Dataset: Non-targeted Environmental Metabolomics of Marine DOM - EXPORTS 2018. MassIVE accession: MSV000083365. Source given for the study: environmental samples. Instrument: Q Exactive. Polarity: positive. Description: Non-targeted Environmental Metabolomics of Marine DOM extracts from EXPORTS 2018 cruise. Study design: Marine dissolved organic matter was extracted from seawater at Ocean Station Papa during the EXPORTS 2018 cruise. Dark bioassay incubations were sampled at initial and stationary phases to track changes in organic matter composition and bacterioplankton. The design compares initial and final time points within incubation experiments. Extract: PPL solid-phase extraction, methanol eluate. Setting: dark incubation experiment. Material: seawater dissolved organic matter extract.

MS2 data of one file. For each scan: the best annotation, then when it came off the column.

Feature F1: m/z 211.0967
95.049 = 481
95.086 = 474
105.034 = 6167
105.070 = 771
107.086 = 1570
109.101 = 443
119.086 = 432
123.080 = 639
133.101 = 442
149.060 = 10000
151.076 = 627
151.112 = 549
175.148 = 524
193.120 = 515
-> The ion is C11H15O4+. Class: Benzene and substituted derivatives. (p = 1.00). Retention 5.8 min.
Assigned peaks: 95.049 C6H7O+; 95.086 C7H11+; 105.034 C7H5O+; 105.070 C8H9+; 107.086 C8H11+; 109.101 C8H13+; 119.086 C9H11+ (C2H4O4 lost); 133.101 C10H13+ (CH2O4 lost); 149.060 C9H9O2+ (C2H6O2 lost); 151.076 C9H11O2+ (C2H4O2 lost)

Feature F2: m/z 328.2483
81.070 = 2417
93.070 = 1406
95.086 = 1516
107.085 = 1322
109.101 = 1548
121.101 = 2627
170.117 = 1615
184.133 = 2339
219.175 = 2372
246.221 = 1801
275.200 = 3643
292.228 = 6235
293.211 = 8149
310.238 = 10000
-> The ion is C18H34NO4+. (p = 1.00). Retention 8.2 min.
Assigned peaks: 81.070 C6H9+; 93.070 C7H9+; 95.086 C7H11+; 107.085 C8H11+; 109.101 C8H13+; 121.101 C9H13+; 170.117 C9H16NO2+; 184.133 C10H18NO2+; 219.175 C15H23O+; 246.221 C17H28N+ (CH6O4 lost); 275.200 C18H27O2+ (2 H2O + NH3 lost); 292.228 C18H30NO2+ (2 H2O lost); 293.211 C18H29O3+ (H2O + NH3 lost); 310.238 C18H32NO3+ (H2O lost)

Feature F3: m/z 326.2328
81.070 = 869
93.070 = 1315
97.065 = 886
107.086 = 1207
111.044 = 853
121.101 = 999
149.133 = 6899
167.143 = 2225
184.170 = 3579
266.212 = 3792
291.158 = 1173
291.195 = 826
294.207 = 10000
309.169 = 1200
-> The ion is C18H32NO4+. (p = 1.00). Retention 8.1 min.
Assigned peaks: 81.070 C6H9+; 93.070 C7H9+; 97.065 C6H9O+; 107.086 C8H11+; 111.044 C6H7O2+; 121.101 C9H13+; 149.133 C11H17+; 167.143 C11H19O+; 184.170 C11H22NO+; 266.212 C16H28NO2+ (C2H4O2 lost); 291.195 C18H27O3+ (H2O + NH3 lost); 294.207 C17H28NO3+ (CH4O lost)

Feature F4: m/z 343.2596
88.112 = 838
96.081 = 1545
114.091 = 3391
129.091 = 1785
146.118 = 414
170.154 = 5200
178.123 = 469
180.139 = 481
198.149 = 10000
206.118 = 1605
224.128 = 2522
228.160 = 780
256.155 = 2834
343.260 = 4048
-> C18H35N2O4+; most likely C18H34N2O4 as [M+H]+. No structure assigned. (p = 1.00). Retention 7.3 min.
Assigned peaks: 88.112 C5H14N+; 96.081 C6H10N+; 114.091 C6H12NO+; 129.091 C7H13O2+; 146.118 C7H16NO2+; 170.154 C10H20NO+; 178.123 C11H16NO+; 180.139 C11H18NO+; 198.149 C11H20NO2+; 228.160 C12H22NO3+; 256.155 C13H22NO4+ (C5H13N lost); 343.260 precursor
Structure candidates for C18H34N2O4 [M+H]+, most likely first: CCCCCNC(=O)CCCCC(=O)NCCCCCC(=O)OC (in silico) 0.18; other 0.82

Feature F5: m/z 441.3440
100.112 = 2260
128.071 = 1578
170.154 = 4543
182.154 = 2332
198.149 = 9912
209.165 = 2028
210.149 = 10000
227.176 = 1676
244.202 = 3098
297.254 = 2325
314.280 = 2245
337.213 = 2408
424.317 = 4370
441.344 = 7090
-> C23H45N4O4+; most likely C23H44N4O4 as [M+H]+. No structure assigned. (p = 0.98). Retention 5.8 min.
Assigned peaks: 100.112 C6H14N+; 128.071 C6H10NO2+; 170.154 C10H20NO+; 182.154 C11H20NO+; 198.149 C11H20NO2+; 209.165 C12H21N2O+; 210.149 C12H20NO2+; 227.176 C12H23N2O2+; 244.202 C12H26N3O2+; 297.254 C17H33N2O2+; 314.280 C17H36N3O2+; 424.317 C23H42N3O4+ (NH3 lost); 441.344 precursor

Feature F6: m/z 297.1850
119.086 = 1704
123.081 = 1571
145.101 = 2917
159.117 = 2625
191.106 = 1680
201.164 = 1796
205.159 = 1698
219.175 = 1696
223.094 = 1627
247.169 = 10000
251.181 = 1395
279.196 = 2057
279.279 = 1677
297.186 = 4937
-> The ion is C20H25O2+. (p = 1.00). Retention 9.2 min.
Assigned peaks: 119.086 C9H11+; 145.101 C11H13+; 159.117 C12H15+; 191.106 C12H15O2+; 201.164 C15H21+ (C5H4O2 lost); 205.159 C14H21O+ (C6H4O lost); 247.169 C16H23O2+ (C4H2 lost); 297.186 precursor

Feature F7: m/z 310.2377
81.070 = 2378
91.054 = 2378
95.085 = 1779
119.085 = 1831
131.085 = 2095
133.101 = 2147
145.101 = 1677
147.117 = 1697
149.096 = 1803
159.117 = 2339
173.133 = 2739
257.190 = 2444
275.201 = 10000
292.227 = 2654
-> The ion is C18H32NO3+. (p = 1.00). Retention 8.7 min.
Assigned peaks: 81.070 C6H9+; 91.054 C7H7+; 95.085 C7H11+; 119.085 C9H11+; 131.085 C10H11+; 133.101 C10H13+; 145.101 C11H13+; 147.117 C11H15+; 149.096 C10H13O+; 159.117 C12H15+; 257.190 C18H25O+ (2 H2O + NH3 lost); 275.201 C18H27O2+ (H2O + NH3 lost); 292.227 C18H30NO2+ (H2O lost)

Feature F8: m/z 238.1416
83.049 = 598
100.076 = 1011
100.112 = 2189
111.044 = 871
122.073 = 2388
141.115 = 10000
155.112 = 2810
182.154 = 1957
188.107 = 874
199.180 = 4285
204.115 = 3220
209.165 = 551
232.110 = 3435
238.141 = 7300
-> C11H21NNaO3+; most likely C11H21NO3 as [M+Na]+. No structure assigned. Another ion of the same compound would help confirm this. (p = 0.93). Retention 5.8 min.
Assigned peaks: 83.049 C5H7O+; 100.076 C5H10NO+; 100.112 C6H14N+; 111.044 C6H7O2+; 122.073 C8H10O+•; 238.141 precursor

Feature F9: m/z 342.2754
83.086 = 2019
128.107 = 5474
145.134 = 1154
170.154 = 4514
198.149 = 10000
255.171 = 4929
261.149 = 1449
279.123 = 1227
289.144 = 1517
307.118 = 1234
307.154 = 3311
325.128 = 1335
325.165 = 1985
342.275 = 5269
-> C18H36N3O3+; most likely C18H35N3O3 as [M+H]+. No structure assigned. Class: Carboxylic acids and derivatives. (p = 0.95). Retention 6.0 min.
Assigned peaks: 83.086 C6H11+; 128.107 C7H14NO+; 145.134 C7H17N2O+; 170.154 C10H20NO+; 198.149 C11H20NO2+; 255.171 C13H23N2O3+ (C5H13N lost); 342.275 precursor

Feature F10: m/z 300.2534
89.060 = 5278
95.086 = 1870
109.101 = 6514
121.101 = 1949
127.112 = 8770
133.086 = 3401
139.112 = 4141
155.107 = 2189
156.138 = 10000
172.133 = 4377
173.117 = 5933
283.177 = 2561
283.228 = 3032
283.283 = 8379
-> The ion is C17H34NO3+. (p = 0.98). Retention 10.0 min.
Assigned peaks: 95.086 C7H11+; 109.101 C8H13+; 121.101 C9H13+; 127.112 C8H15O+; 139.112 C9H15O+; 155.107 C9H15O2+; 156.138 C9H18NO+; 172.133 C9H18NO2+; 173.117 C9H17O3+

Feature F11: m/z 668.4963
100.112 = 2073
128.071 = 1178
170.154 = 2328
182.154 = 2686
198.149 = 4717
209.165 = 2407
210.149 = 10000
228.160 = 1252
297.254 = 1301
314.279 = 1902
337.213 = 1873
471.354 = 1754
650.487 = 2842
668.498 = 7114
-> C35H66N5O7+; most likely C35H65N5O7 as [M+H]+. No structure assigned. Class: Fatty Acyls. (p = 0.96). Retention 6.7 min.
Assigned peaks: 100.112 C6H14N+; 128.071 C6H10NO2+; 170.154 C10H20NO+; 182.154 C11H20NO+; 198.149 C11H20NO2+; 209.165 C12H21N2O+; 210.149 C12H20NO2+; 228.160 C12H22NO3+; 297.254 C17H33N2O2+; 337.213 C18H29N2O4+; 471.354 C24H47N4O5+; 650.487 C35H64N5O6+ (H2O lost); 668.498 precursor

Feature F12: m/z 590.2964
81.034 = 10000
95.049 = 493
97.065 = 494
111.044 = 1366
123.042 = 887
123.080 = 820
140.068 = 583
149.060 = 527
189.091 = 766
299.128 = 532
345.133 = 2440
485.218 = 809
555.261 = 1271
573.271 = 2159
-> C31H44NO10+; most likely C31H40O10 as [M+NH4]+. No structure assigned. (p = 0.87). Retention 8.5 min.
Assigned peaks: 81.034 C5H5O+; 95.049 C6H7O+; 97.065 C6H9O+; 111.044 C6H7O2+; 149.060 C9H9O2+; 189.091 C12H13O2+; 299.128 C18H19O4+; 345.133 C19H21O6+; 485.218 C27H33O8+; 555.261 C31H39O9+ (H2O + NH3 lost); 573.271 C31H41O10+ (NH3 lost)

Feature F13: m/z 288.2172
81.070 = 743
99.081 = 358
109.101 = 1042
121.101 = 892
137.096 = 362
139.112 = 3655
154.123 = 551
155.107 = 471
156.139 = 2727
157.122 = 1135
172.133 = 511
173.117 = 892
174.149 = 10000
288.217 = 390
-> The ion is C15H30NO4+. (p = 0.99). Retention 6.3 min.
Assigned peaks: 81.070 C6H9+; 109.101 C8H13+; 121.101 C9H13+; 139.112 C9H15O+; 154.123 C9H16NO+; 155.107 C9H15O2+; 156.139 C9H18NO+; 157.122 C9H17O2+; 172.133 C9H18NO2+; 173.117 C9H17O3+; 174.149 C9H20NO2+; 288.217 precursor

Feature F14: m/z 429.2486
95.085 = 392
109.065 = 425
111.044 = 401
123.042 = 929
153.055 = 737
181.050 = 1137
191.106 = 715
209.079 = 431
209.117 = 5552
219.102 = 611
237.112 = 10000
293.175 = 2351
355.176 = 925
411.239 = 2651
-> The ion is C22H37O8+. (p = 0.98). Retention 8.2 min.
Assigned peaks: 109.065 C7H9O+; 111.044 C6H7O2+; 153.055 C8H9O3+; 181.050 C9H9O4+; 191.106 C12H15O2+; 209.117 C12H17O3+; 219.102 C13H15O3+; 237.112 C13H17O4+; 293.175 C17H25O4+; 355.176 C18H27O7+ (C4H10O lost); 411.239 C22H35O7+ (H2O lost)

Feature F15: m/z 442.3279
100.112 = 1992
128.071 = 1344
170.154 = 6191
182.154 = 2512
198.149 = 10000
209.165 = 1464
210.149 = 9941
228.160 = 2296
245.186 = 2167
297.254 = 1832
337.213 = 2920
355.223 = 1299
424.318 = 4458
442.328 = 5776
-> C23H44N3O5+; most likely C23H43N3O5 as [M+H]+. No structure assigned. (p = 0.98). Retention 6.4 min.
Assigned peaks: 100.112 C6H14N+; 128.071 C6H10NO2+; 170.154 C10H20NO+; 182.154 C11H20NO+; 198.149 C11H20NO2+; 209.165 C12H21N2O+; 210.149 C12H20NO2+; 228.160 C12H22NO3+; 245.186 C12H25N2O3+; 297.254 C17H33N2O2+; 355.223 C18H31N2O5+ (C5H13N lost); 424.318 C23H42N3O4+ (H2O lost); 442.328 precursor

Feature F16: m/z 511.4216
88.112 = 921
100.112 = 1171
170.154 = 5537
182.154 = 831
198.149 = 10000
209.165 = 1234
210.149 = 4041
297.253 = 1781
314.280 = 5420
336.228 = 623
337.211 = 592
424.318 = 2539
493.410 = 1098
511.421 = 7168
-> C28H55N4O4+; most likely C28H54N4O4 as [M+H]+. No structure assigned. (p = 0.97). Retention 8.0 min.
Assigned peaks: 88.112 C5H14N+; 100.112 C6H14N+; 170.154 C10H20NO+; 182.154 C11H20NO+; 198.149 C11H20NO2+; 209.165 C12H21N2O+; 210.149 C12H20NO2+; 297.253 C17H33N2O2+; 314.280 C17H36N3O2+; 424.318 C23H42N3O4+ (C5H13N lost); 511.421 precursor
Structure candidates for C28H54N4O4 [M+H]+, most likely first: CCCCCNC(=O)CCCCC(=O)NCCCCCCNC(=O)CCCCC(=O)NCCCCC (in silico) 0.17; other 0.83

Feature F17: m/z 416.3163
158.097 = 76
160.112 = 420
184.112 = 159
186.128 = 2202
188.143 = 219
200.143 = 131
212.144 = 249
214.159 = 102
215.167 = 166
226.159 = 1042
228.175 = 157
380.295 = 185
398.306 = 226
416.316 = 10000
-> The ion is C26H42NO3+. (p = 0.99). Retention 6.2 min.
Assigned peaks: 160.112 C11H14N+; 184.112 C13H14N+; 186.128 C13H16N+; 188.143 C13H18N+; 200.143 C14H18N+; 212.144 C15H18N+; 214.159 C15H20N+; 226.159 C16H20N+; 228.175 C16H22N+; 380.295 C26H38NO+ (2 H2O lost); 398.306 C26H40NO2+ (H2O lost); 416.316 precursor

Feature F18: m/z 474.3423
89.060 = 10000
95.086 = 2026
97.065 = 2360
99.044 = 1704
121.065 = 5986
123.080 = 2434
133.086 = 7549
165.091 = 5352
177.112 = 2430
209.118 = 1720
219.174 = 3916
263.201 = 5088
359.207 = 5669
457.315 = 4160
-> C25H48NO7+; most likely C25H44O7 as [M+NH4]+. No structure assigned. Class: Benzene and substituted derivatives. (p = 0.96). Retention 10.3 min.
Assigned peaks: 95.086 C7H11+; 97.065 C6H9O+; 99.044 C5H7O2+; 121.065 C8H9O+; 165.091 C10H13O2+; 209.118 C12H17O3+; 219.174 C15H23O+; 359.207 C18H31O7+; 457.315 C25H45O7+ (NH3 lost)

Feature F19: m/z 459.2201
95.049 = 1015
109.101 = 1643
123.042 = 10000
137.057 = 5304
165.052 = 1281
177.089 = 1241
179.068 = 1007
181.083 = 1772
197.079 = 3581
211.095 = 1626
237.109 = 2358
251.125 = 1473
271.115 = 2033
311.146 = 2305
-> The ion is C20H36NaO10+. Another ion of the same compound would help confirm this. (p = 0.91). Retention 8.0 min.
Assigned peaks: 95.049 C6H7O+; 109.101 C8H13+; 123.042 C5H8NaO2+; 137.057 C6H10NaO2+; 165.052 C7H10NaO3+; 177.089 C9H14NaO2+; 179.068 C8H12NaO3+; 181.083 C8H14NaO3+; 197.079 C8H14NaO4+; 211.095 C9H16NaO4+; 237.109 C11H18NaO4+; 251.125 C12H20NaO4+; 271.115 C11H20NaO6+; 311.146 C14H24NaO6+

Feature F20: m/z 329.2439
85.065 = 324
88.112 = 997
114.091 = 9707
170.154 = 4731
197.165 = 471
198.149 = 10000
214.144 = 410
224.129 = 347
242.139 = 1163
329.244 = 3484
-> C17H33N2O4+; most likely C17H32N2O4 as [M+H]+. No structure assigned. (p = 1.00). Retention 6.1 min.
Assigned peaks: 88.112 C5H14N+; 114.091 C6H12NO+; 170.154 C10H20NO+; 197.165 C11H21N2O+; 198.149 C11H20NO2+; 214.144 C11H20NO3+; 242.139 C12H20NO4+ (C5H13N lost); 329.244 precursor
Structure candidates for C17H32N2O4 [M+H]+, most likely first: CCCCCNC(=O)CCCCC(=O)NCCCCCC(=O)O (in silico) 0.21; other 0.79

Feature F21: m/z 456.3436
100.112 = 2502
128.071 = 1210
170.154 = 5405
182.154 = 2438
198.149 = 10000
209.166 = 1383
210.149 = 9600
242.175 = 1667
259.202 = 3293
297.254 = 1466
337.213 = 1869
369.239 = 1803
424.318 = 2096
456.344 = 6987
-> C24H46N3O5+; most likely C24H45N3O5 as [M+H]+. No structure assigned. (p = 0.97). Retention 7.3 min.
Assigned peaks: 100.112 C6H14N+; 128.071 C6H10NO2+; 170.154 C10H20NO+; 182.154 C11H20NO+; 198.149 C11H20NO2+; 209.166 C12H21N2O+; 210.149 C12H20NO2+; 242.175 C13H24NO3+; 259.202 C13H27N2O3+; 297.254 C17H33N2O2+; 369.239 C19H33N2O5+ (C5H13N lost); 424.318 C23H42N3O4+ (CH4O lost); 456.344 precursor

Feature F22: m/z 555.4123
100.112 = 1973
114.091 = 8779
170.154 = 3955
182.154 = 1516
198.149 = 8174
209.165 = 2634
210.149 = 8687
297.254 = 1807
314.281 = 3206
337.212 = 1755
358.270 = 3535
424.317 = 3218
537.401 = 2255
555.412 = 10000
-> C29H55N4O6+; most likely C29H54N4O6 as [M+H]+. No structure assigned. Class: Fatty Acyls. (p = 0.99). Retention 6.6 min.
Assigned peaks: 100.112 C6H14N+; 114.091 C6H12NO+; 170.154 C10H20NO+; 182.154 C11H20NO+; 198.149 C11H20NO2+; 209.165 C12H21N2O+; 210.149 C12H20NO2+; 297.254 C17H33N2O2+; 314.281 C17H36N3O2+; 337.212 C18H29N2O4+; 358.270 C18H36N3O4+; 424.317 C23H42N3O4+; 537.401 C29H53N4O5+ (H2O lost); 555.412 precursor

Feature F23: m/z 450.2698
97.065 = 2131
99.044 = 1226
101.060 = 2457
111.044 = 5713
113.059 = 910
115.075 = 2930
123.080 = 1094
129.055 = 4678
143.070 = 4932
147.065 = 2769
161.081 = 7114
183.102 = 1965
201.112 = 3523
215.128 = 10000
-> C21H40NO9+; most likely C21H36O9 as [M+NH4]+. No structure assigned. (p = 0.95). Retention 8.8 min.
Assigned peaks: 97.065 C6H9O+; 99.044 C5H7O2+; 101.060 C5H9O2+; 111.044 C6H7O2+; 113.059 C6H9O2+; 115.075 C6H11O2+; 129.055 C6H9O3+; 143.070 C7H11O3+; 147.065 C6H11O4+; 161.081 C7H13O4+; 183.102 C10H15O3+; 201.112 C10H17O4+; 215.128 C11H19O4+

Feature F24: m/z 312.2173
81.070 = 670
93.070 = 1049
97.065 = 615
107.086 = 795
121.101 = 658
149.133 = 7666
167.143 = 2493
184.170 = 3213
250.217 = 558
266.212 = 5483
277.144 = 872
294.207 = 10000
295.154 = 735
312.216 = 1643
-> The ion is C17H30NO4+. (p = 1.00). Retention 6.9 min.
Assigned peaks: 81.070 C6H9+; 93.070 C7H9+; 97.065 C6H9O+; 107.086 C8H11+; 121.101 C9H13+; 149.133 C11H17+; 167.143 C11H19O+; 184.170 C11H22NO+; 250.217 C16H28NO+ (CH2O3 lost); 266.212 C16H28NO2+ (CH2O2 lost); 294.207 C17H28NO3+ (H2O lost); 312.216 precursor

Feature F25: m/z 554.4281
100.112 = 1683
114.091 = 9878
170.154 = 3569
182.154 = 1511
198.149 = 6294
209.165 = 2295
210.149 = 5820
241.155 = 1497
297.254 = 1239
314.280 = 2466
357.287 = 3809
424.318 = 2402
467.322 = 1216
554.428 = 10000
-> C29H56N5O5+; most likely C29H55N5O5 as [M+H]+. No structure assigned. (p = 0.98). Retention 6.1 min.
Assigned peaks: 100.112 C6H14N+; 114.091 C6H12NO+; 170.154 C10H20NO+; 182.154 C11H20NO+; 198.149 C11H20NO2+; 209.165 C12H21N2O+; 210.149 C12H20NO2+; 241.155 C12H21N2O3+; 297.254 C17H33N2O2+; 314.280 C17H36N3O2+; 357.287 C18H37N4O3+; 424.318 C23H42N3O4+; 467.322 C24H43N4O5+ (C5H13N lost); 554.428 precursor

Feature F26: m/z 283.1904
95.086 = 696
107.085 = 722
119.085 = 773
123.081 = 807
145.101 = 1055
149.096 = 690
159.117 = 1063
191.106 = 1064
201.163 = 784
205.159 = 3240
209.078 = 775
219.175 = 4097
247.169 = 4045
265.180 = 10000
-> C16H27O4+; most likely C16H26O4 as [M+H]+. No structure assigned. (p = 0.97). Retention 7.7 min.
Assigned peaks: 95.086 C7H11+; 107.085 C8H11+; 119.085 C9H11+; 145.101 C11H13+; 149.096 C10H13O+; 201.163 C15H21+ (CH6O4 lost); 205.159 C14H21O+ (C2H6O3 lost); 219.175 C15H23O+ (CH2O2 + H2O lost); 247.169 C16H23O2+ (2 H2O lost); 265.180 C16H25O3+ (H2O lost)

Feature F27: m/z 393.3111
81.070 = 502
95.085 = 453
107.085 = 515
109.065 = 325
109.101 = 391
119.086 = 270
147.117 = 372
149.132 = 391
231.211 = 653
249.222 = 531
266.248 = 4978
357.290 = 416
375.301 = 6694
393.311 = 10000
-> The ion is C23H41N2O3+. (p = 0.97). Retention 8.9 min.
Assigned peaks: 81.070 C6H9+; 95.085 C7H11+; 107.085 C8H11+; 109.065 C7H9O+; 109.101 C8H13+; 119.086 C9H11+; 147.117 C11H15+; 149.132 C11H17+; 231.211 C17H27+; 249.222 C17H29O+; 266.248 C17H32NO+; 357.290 C23H37N2O+ (2 H2O lost); 375.301 C23H39N2O2+ (H2O lost); 393.311 precursor

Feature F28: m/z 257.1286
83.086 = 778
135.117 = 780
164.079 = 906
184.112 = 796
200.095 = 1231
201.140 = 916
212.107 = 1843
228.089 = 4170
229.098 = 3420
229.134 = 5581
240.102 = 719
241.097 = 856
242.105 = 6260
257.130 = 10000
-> The ion is C15H17N2O2+. (p = 1.00). Retention 7.3 min.
Assigned peaks: 83.086 C6H11+; 184.112 C13H14N+ (C2H3NO2 lost); 200.095 C12H12N2O+•; 212.107 C14H14NO+ (CH3NO lost); 228.089 C13H12N2O2+•; 229.098 C13H13N2O2+ (C2H4 lost); 229.134 C14H17N2O+ (CO lost); 240.102 C15H14NO2+ (NH3 lost); 241.097 C14H13N2O2+ (CH4 lost); 242.105 C14H14N2O2+•; 257.130 precursor

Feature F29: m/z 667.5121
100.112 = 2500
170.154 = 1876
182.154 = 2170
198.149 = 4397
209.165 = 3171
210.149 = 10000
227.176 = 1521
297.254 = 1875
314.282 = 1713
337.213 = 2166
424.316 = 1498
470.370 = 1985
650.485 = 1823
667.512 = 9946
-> C35H67N6O6+; most likely C35H66N6O6 as [M+H]+. No structure assigned. (p = 0.96). Retention 6.3 min.
Assigned peaks: 100.112 C6H14N+; 170.154 C10H20NO+; 182.154 C11H20NO+; 198.149 C11H20NO2+; 209.165 C12H21N2O+; 210.149 C12H20NO2+; 227.176 C12H23N2O2+; 297.254 C17H33N2O2+; 337.213 C18H29N2O4+; 424.316 C23H42N3O4+; 470.370 C24H48N5O4+; 650.485 C35H64N5O6+ (NH3 lost); 667.512 precursor
